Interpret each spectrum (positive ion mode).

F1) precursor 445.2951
81.070 = 0.291 [C6H9+]; 95.086 = 0.297 [C7H11+]; 109.065 = 0.293 [C7H9O+]; 121.065 = 0.264 [C8H9O+]; 125.096 = 0.267; 149.096 = 0.912; 175.112 = 0.321 [C12H15O+]; 189.127 = 0.572; 203.143 = 0.201 [C14H19O+]; 331.228 = 0.249 [C21H31O3+]; 391.264 = 0.203 [C27H35O2+ (loss of 3 H2O)]; 409.273 = 0.602 [C27H37O3+ (loss of 2 H2O)]; 427.284 = 1.000 [C27H39O4+ (loss of H2O)]; 445.291 = 0.595 [C27H41O5+ precursor]
Annotation?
Level 3: C27H40O5 | [M+H]+ | (2alpha,3beta,5alpha,8xi,14xi,25S)-2,3-Dihydroxyspirost-9(11)-en-12-one or isomer | CC1CCC2(OC1)OC1CC3C4=C(CC(=O)C3(C)C1C2C)C1(C)CC(O)C(O)CC1CC4. Retention time: 240 s.

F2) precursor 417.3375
81.070 = 0.253 [C6H9+]; 95.086 = 0.162 [C7H11+]; 107.086 = 0.142 [C8H11+]; 109.101 = 0.279 [C8H13+]; 119.086 = 1.000 [C9H11+]; 120.089 = 0.581; 121.092 = 0.151; 133.101 = 0.119; 147.117 = 0.122 [C11H15+]; 149.096 = 0.141 [C10H13O+]; 215.180 = 0.303 [C16H23+]; 381.316 = 0.346 [C27H41O+ (loss of 2 H2O)]; 399.327 = 0.180; 417.337 = 0.312 [C27H45O3+ precursor]
Identity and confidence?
Ion formula C27H45O3+; adduct and structure open. Likely class: Steroids and steroid derivatives. Confidence 0.99. Retention time: 250 s.

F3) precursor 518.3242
86.097 = 0.216 [C5H12N+]; 104.107 = 0.024; 125.000 = 0.120 [C2H6O4P+]; 184.073 = 1.000 [C5H15NO4P+]
What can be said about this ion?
[M+H]+ of LPC 18:3, C26H48NO7P (rule-based lipid annotation). Retention time: 252 s.

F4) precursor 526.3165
95.086 = 0.123 [C7H11+]; 107.086 = 0.167 [C8H11+]; 145.101 = 0.719 [C11H13+]; 147.117 = 0.140 [C11H15+]; 149.133 = 0.258 [C11H17+]; 159.117 = 0.124 [C12H15+]; 199.148 = 0.182 [C15H19+]; 201.164 = 0.128 [C15H21+]; 213.164 = 0.127 [C16H21+]; 309.258 = 1.000 [C23H33+]; 337.253 = 0.256 [C24H33O+]; 355.263 = 0.482 [C24H35O2+]; 373.274 = 0.162 [C24H37O3+]; 526.316 = 0.178 [C31H44NO6+ precursor]
Identity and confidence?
Precursor ion composition C31H44NO6+; no structure assigned. Retention time: 254 s.

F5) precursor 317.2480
79.054 = 0.217 [C6H7+]; 81.034 = 0.411 [C5H5O+]; 81.070 = 0.358 [C6H9+]; 93.070 = 0.251 [C7H9+]; 95.049 = 0.256 [C6H7O+]; 95.086 = 0.280 [C7H11+]; 105.070 = 0.222 [C8H9+]; 107.086 = 0.217 [C8H11+]; 113.060 = 0.354 [C6H9O2+]; 131.086 = 0.249 [C10H11+]; 133.101 = 0.227; 145.101 = 0.239 [C11H13+]; 243.211 = 0.302 [C18H27+ (loss of C3H6O2)]; 317.248 = 1.000 [C21H33O2+ precursor]
Which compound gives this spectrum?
Ion formula C21H33O2+; adduct and structure open. Confidence 1.00. Retention time: 256 s.

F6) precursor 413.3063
81.070 = 0.158 [C6H9+]; 95.086 = 0.187 [C7H11+]; 105.070 = 0.174 [C8H9+]; 107.086 = 0.142 [C8H11+]; 119.086 = 0.161 [C9H11+]; 143.086 = 0.222 [C11H11+]; 145.101 = 0.243 [C11H13+]; 159.117 = 0.197 [C12H15+]; 181.122 = 0.169 [C11H17O2+]; 231.174 = 0.186 [C16H23O+]; 251.180 = 0.166; 269.190 = 1.000 [C19H25O+]; 395.295 = 0.232 [C27H39O2+ (loss of H2O)]; 413.306 = 0.751 [C27H41O3+ precursor]
What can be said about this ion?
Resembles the [M+H-H2O]+ spectrum of diosgenin (CC1CCC2(OC1)OC1CC3C4CC=C5CC(O)CCC5(C)C4CCC3(C)C1C2C, m/z 397.3101); the precursor differs by +O. Ion formula C27H41O3+. Reads as an extra oxygen (hydroxylated or oxidized form). Treat the relationship as a lead only. Retention time: 256 s.

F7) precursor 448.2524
79.055 = 0.208 [C6H7+]; 81.070 = 0.144 [C6H9+]; 86.006 = 0.369 [C3H4NS+]; 91.054 = 0.244 [C7H7+]; 93.070 = 0.192 [C7H9+]; 95.086 = 0.145 [C7H11+]; 105.070 = 0.185 [C8H9+]; 116.071 = 0.277 [C5H10NO2+]; 119.086 = 0.126 [C9H11+]; 131.086 = 0.141 [C10H11+]; 132.012 = 1.000 [C4H6NO2S+]; 388.231 = 0.213 [C23H34NO2S+ (loss of C2H4O2)]; 402.246 = 0.250 [C24H36NO2S+ (loss of CH2O2)]; 448.252 = 0.526 [C25H38NO4S+ precursor]
What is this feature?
Formula only (level 4): C25H37NO4S, [M+H]+. Retention time: 258 s.

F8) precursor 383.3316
81.070 = 0.399 [C6H9+]; 93.070 = 0.238 [C7H9+]; 95.086 = 0.438 [C7H11+]; 107.086 = 0.304 [C8H11+]; 109.101 = 0.324 [C8H13+]; 119.086 = 0.193 [C9H11+]; 121.101 = 0.228; 133.101 = 0.223; 135.117 = 0.243; 147.117 = 0.224 [C11H15+]; 161.133 = 0.248 [C12H17+]; 215.180 = 0.216 [C16H23+]; 255.211 = 0.203 [C19H27+]; 383.331 = 1.000 [C27H43O+ precursor]
What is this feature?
Precursor ion composition C27H43O+; no structure assigned. Retention time: 259 s.

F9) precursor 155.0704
71.049 = 0.083; 72.937 = 0.270; 81.034 = 0.048; 90.948 = 0.093; 95.049 = 1.000 [C6H7O+ (loss of C2H4O2)]; 96.057 = 0.036; 97.065 = 0.089; 112.052 = 0.040; 113.964 = 0.278; 123.044 = 0.035 [C7H7O2+ (loss of CH4O)]; 125.060 = 0.065; 127.075 = 0.188 [C7H11O2+ (loss of CO)]; 131.974 = 0.153; 155.070 = 0.275 [C8H11O3+ precursor]
Identity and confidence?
Level 3: related to the [M+H]+ ion of 3,4-Dimethoxy-5-hydroxybenzaldehyde, COc1cc(C=O)cc(O)c1OC, with -CO (-27.9949 Da). That gives C8H10O3 ([M+H]+). The formula is firmer than the structure. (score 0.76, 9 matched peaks). Retention time: 260 s.

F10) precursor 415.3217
81.070 = 0.086 [C6H9+]; 91.054 = 0.050 [C7H7+]; 95.086 = 0.086 [C7H11+]; 107.086 = 0.044 [C8H11+]; 109.101 = 0.062 [C8H13+]; 119.086 = 1.000 [C9H11+]; 121.101 = 0.044; 137.060 = 0.248 [C8H9O2+]; 161.133 = 0.062 [C12H17+]; 163.076 = 0.069 [C10H11O2+]; 177.091 = 0.132 [C11H13O2+]; 191.107 = 0.087 [C12H15O2+]; 273.221 = 0.085 [C19H29O+]; 415.320 = 0.074 [C27H43O3+ precursor]
What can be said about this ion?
Ion formula C27H43O3+; adduct and structure open. Likely class: Prenol lipids. Confidence 0.99. Retention time: 261 s.

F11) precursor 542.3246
71.073 = 0.028; 86.097 = 0.380 [C5H12N+]; 104.107 = 1.000 [C5H14NO+]; 125.000 = 0.193 [C2H6O4P+]; 184.073 = 0.988 [C5H15NO4P+]; 524.313 = 0.056 [C28H47NO6P+ (loss of H2O)]; 542.324 = 0.151 [C28H49NO7P+ precursor]
Which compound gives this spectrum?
[M+H]+ of LPC 20:5, C28H48NO7P (rule-based lipid annotation). Retention time: 263 s.

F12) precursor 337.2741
79.054 = 0.312 [C6H7+]; 81.070 = 1.000 [C6H9+]; 83.086 = 0.260 [C6H11+]; 93.070 = 0.446 [C7H9+]; 95.086 = 0.940 [C7H11+]; 107.086 = 0.403 [C8H11+]; 109.101 = 0.494 [C8H13+]; 119.086 = 0.297 [C9H11+]; 121.101 = 0.454; 133.101 = 0.262; 157.101 = 0.246 [C12H13+]; 211.148 = 0.250; 213.164 = 0.369; 319.242 = 0.386
What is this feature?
Ion formula C21H37O3+; adduct and structure open. Possibly formed in the source. Confidence 0.97. Retention time: 272 s.

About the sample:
The study covers: Homo sapiens, Solanum lycopersicum
Instrument: Q Exactive
Method: C18-RTshift chromatography, positive mode, Q Exactive
Material: mixture of extracts
Group: mixture percent fecal 1_fecal 2_tomato_serum: 40_20_20_20
Extract: 70/30 methanol/water, SPE
Study: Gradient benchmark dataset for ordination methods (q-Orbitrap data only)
